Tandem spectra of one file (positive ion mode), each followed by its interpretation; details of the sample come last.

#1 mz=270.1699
57.0703 81 = C4H9+
67.0546 55 = C5H7+
69.0702 44 = C5H9+
76.0395 1000 = C2H6NO2+
79.0545 148 = C6H7+
81.0699 109 = C6H9+
83.0494 67 = C5H7O+
91.0541 49 = C7H7+
93.0699 359 = C7H9+
95.0857 108 = C7H11+
97.0648 111 = C6H9O+
107.0855 305 = C8H11+
118.0498 62 = C4H8NO3+
119.0857 42 = C9H11+
121.1012 80 = C9H13+
131.0856 56 = C10H11+
133.1012 234 = C10H13+
135.0804 43 = C9H11O+
135.1167 583 = C10H15+
149.1326 446 = C11H17+
151.1117 176 = C10H15O+
153.1273 313 = C10H17O+
159.1171 91 = C12H15+
177.1275 477 = C12H17O+ (C2H7NO3 lost)
195.1382 102 = C12H19O2+ (C2H5NO2 lost)
206.1541 95 = C13H20NO+ (CH2O2 + H2O lost)
252.1599 224 = C14H22NO3+ (H2O lost)
270.1704 201 = precursor
-> C14H24NO4+; most likely C14H23NO4 as [M+H]+. No structure assigned. Likely class: Carboxylic acids and derivatives. (p = 0.71). It comes off at 207 s.
Possible structures for C14H23NO4 [M+H]+ (probability): CCCCCC1C(=O)CCC1CC(=O)NCC(=O)O (in silico) (0.12); none of these (0.88)

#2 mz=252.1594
57.0704 87
67.0546 71 = C5H7+
69.0702 39
76.0395 683 = C2H6NO2+
79.0544 243 = C6H7+
81.0700 174 = C6H9+
91.0545 42
93.0699 602 = C7H9+
95.0856 97 = C7H11+
97.0650 28
105.0700 42 = C8H9+
107.0493 29
107.0855 408 = C8H11+
117.0700 31
119.0856 40
121.1012 101 = C9H13+
131.0855 27
133.1011 327 = C10H13+
134.1046 40
135.0802 95 = C9H11O+
135.1168 902 = C10H15+
136.1200 34
149.1325 1000 = C11H17+
150.1352 67
159.1163 158 = C12H15+ (C2H7NO3 lost)
177.1274 890 = C12H17O+ (C2H5NO2 lost)
206.1540 303 = C13H20NO+ (CH2O2 lost)
252.1596 716 = precursor
-> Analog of *N=CC(=O)O with * = one 8:1 acyl chain; mass difference +54.0470, +C4H6. So [M+H]+ of C14H21NO3. The formula is firmer than the structure. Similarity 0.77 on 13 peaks. Possibly an in-source product of scan 1. It comes off at 207 s.

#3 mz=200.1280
55.0183 18
55.0547 422 = C4H7+
67.0546 93 = C5H7+
69.0338 78 = C4H5O+
69.0702 90 = C5H9+
76.0395 1000 = C2H6NO2+
77.0428 11
79.0544 47 = C6H7+
81.0700 73 = C6H9+
83.0491 18
83.0856 321 = C6H11+
97.1012 885 = C7H13+
98.1045 33
107.0855 87 = C8H11+ (C2H7NO3 lost)
112.0756 19
125.0961 489 = C8H13O+ (C2H5NO2 lost)
126.0993 16
154.1227 84 = C9H16NO+ (CH2O2 lost)
182.1176 13
200.1280 359 = precursor
-> Composition C10H18NO3+; not identified further. Likely class: Carboxylic acids and derivatives. (p = 1.00). It comes off at 208 s.

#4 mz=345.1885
215.1258 8
273.1669 566 = C12H26NaO5+ (C3H4O2 lost)
274.1699 40
345.1883 1000 = precursor
-> C15H30NaO7+; most likely C15H30O7 as [M+Na]+. No structure assigned. (p = 0.98). It comes off at 208 s.
Possible structures for C15H30O7 [M+Na]+ (probability): CC(O)COC(C)COC(C)COC(C)COCCC(=O)O (0.22); CC(O)COC(C)COC(C)COC(C)COC(C)C(=O)O (in silico) (0.12); CCCCOCCOCCOCCOCCOCCC(=O)O (0.07); none of these (0.59)

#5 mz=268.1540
55.9349 23
67.0546 23
72.9373 25
76.0395 354 = C2H6NO2+
81.0701 82 = C6H9+
91.0542 65 = C7H7+
93.0698 156 = C7H9+
95.0489 19
105.0699 108 = C8H9+
107.0856 19
109.0647 73 = C7H9O+
110.0596 19
111.0805 23
119.0854 65 = C9H11+
121.0644 22
131.0856 50 = C10H11+
133.1011 392 = C10H13+
147.1169 315 = C11H15+
151.0754 21
151.1117 1000 = C10H15O+
152.1154 48
165.1274 27
175.1119 117 = C12H15O+ (C2H7NO3 lost)
193.1220 152 = C12H17O2+ (C2H5NO2 lost)
204.1386 61 = C13H18NO+ (CH2O2 + H2O lost)
222.1487 200 = C13H20NO2+ (CH2O2 lost)
250.1432 118 = C14H20NO3+ (H2O lost)
268.1535 162 = precursor
-> C14H22NO4+; most likely C14H21NO4 as [M+H]+. No structure assigned. Likely class: Carboxylic acids and derivatives. (p = 0.89). It comes off at 208 s.
Possible structures for C14H21NO4 [M+H]+ (probability): CCC=CCC1C(=O)CCC1CC(=O)NCC(=O)O (in silico) (0.18); none of these (0.82)

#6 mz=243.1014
91.0544 20
121.0651 62 = C8H9O+
129.0706 38 = C10H9+
131.0492 21
141.0699 38 = C11H9+
143.0853 90 = C11H11+
153.0698 72 = C12H9+ (C3H6O3 lost)
165.0698 213 = C13H9+ (C2H6O3 lost)
166.0777 782 = C13H10+•
167.0807 65
171.1168 137 = C13H15+ (C2O3 lost)
172.0880 43
179.0861 69 = C14H11+ (CH2O2 + H2O lost)
181.1011 583 = C14H13+ (CH2O3 lost)
182.1053 45
183.0814 38 = C13H11O+ (C2H4O2 lost)
184.0881 132 = C13H12O+•
197.0974 51
199.1115 522 = C14H15O+ (CO2 lost)
200.0832 23
200.1158 45
204.0794 40
215.1063 33 = C14H15O2+ (CO lost)
216.0777 41
220.9076 20
225.0910 375 = C15H13O2+ (H2O lost)
226.0962 21
243.1030 1000 = precursor
-> Composition C15H15O3+; not identified further. Likely class: Benzene and substituted derivatives. (p = 1.00). It comes off at 209 s.

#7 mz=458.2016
59.0497 128 = C3H7O+
61.0081 20
70.0657 35
86.0969 37
99.0866 26
131.0707 153 = C6H11O3+
141.0187 44 = C6H5O4+
151.0753 1000 = C9H11O2+
175.0768 31
223.1281 23
247.1332 331 = C15H19O3+
265.1434 265 = C15H21O4+
358.7973 25
-> C21H32NO10+; most likely C21H28O10 as [M+NH4]+. No structure assigned. Likely class: Organooxygen compounds. (p = 0.96). It comes off at 209 s.
Possible structures for C21H28O10 [M+NH4]+ (probability): gamma-CEHC glucuronide, Cc1c(OC2OC(C(=O)O)C(O)C(O)C2O)cc2c(c1C)OC(C)(CCC(=O)O)CC2 (0.45); none of these (0.55)

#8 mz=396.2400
53.9574 20
60.0812 143 = C3H10N+
85.0285 572 = C4H5O2+
125.0598 32
137.0597 1000 = C8H9O2+
138.0628 26
217.1233 33
235.1336 108 = C14H19O3+
253.8812 33
297.6813 27
337.1642 38
396.2385 574 = precursor
-> Level 3: CAR 14:4;O2 | C21H33NO6 | [M+H]+. It comes off at 210 s.

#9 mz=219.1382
56.9653 80
59.0496 96 = C3H7O+
67.0545 75 = C5H7+
79.0543 80 = C6H7+
93.0697 75 = C7H9+
95.0855 130 = C7H11+
105.0698 267 = C8H9+
107.0861 75 = C8H11+
117.0694 174 = C9H9+
119.0855 138 = C9H11+
121.1011 120 = C9H13+ (C5H6O2 lost)
131.0856 273 = C10H11+ (C4H8O2 lost)
135.0805 77 = C9H11O+ (C5H8O lost)
145.1010 290 = C11H13+ (C3H6O2 lost)
157.1008 69 = C12H13+ (C2H6O2 lost)
159.1171 732 = C12H15+ (C2H4O2 lost)
163.0752 73 = C10H11O2+ (C4H8 lost)
172.9410 197
172.9548 82
173.1324 408 = C13H17+ (CH2O2 lost)
175.1474 70 = C13H19+ (CO2 lost)
177.0908 104 = C11H13O2+ (C3H6 lost)
183.1173 98 = C14H15+ (2 H2O lost)
190.9532 135
191.1430 125 = C13H19O+ (CO lost)
201.1276 266 = C14H17O+ (H2O lost)
201.1637 131
219.1378 1000 = precursor
-> Composition C14H19O2+; not identified further. (p = 1.00). It comes off at 212 s.

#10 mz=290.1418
62.0509 33
62.0604 38
62.0934 39
67.0545 171 = C5H7+
81.0700 78 = C6H9+
83.0492 49 = C5H7O+
90.9481 41
91.0543 46 = C7H7+
93.0698 52 = C7H9+
95.0854 43 = C7H11+
103.8933 41
105.0701 178 = C8H9+
107.0855 275 = C8H11+
109.1012 1000 = C8H13+
110.1047 45
111.9915 50
113.9097 37
115.1332 46
122.0272 788 = C3H8NO2S+
123.1170 55 = C9H15+
133.1010 610 = C10H13+
151.1122 243 = C10H15O+
169.1219 71 = C10H17O2+
179.0890 53 = C11H15S+
-> C13H24NO4S+; most likely C13H23NO4S as [M+H]+. No structure assigned. Likely class: Carboxylic acids and derivatives. (p = 0.94). It comes off at 213 s.

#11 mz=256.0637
90.0757 33
150.0551 56 = C8H8NO2+
164.0167 175 = C8H6NOS+ (C3H8O3 lost)
178.0498 193 = C9H8NO3+ (C2H6OS lost)
181.0186 134 = C8H7NO2S+•
191.8002 34
196.0427 78 = C9H10NO2S+ (C2H4O2 lost)
224.0380 1000 = C10H10NO3S+ (CH4O lost)
225.0424 45
245.7645 36
256.0651 114 = precursor
-> C11H14NO4S+; most likely C11H13NO4S as [M+H]+. No structure assigned. (p = 0.94). It comes off at 214 s.

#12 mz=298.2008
60.0812 79 = C3H10N+
81.0696 19
85.0285 1000 = C4H5O2+
99.0439 26
109.1013 256 = C8H13+
124.0754 15
131.0459 20
137.0961 39
151.0394 18
155.1068 28
196.1541 15
239.1283 148 = C13H19O4+ (C3H9N lost)
284.7431 19
298.2002 349 = precursor
-> Level 3: CAR 9:2 | C16H27NO4 | [M+H]+. It comes off at 215 s.

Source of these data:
Sample origin: Mus musculus
Instrument: Q Exactive
Sex: female
Material: kidney
Method: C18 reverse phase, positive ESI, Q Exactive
Extract: methanol-water (1:1)
Project: ABX 3D Mouse Plates 17-21
Repository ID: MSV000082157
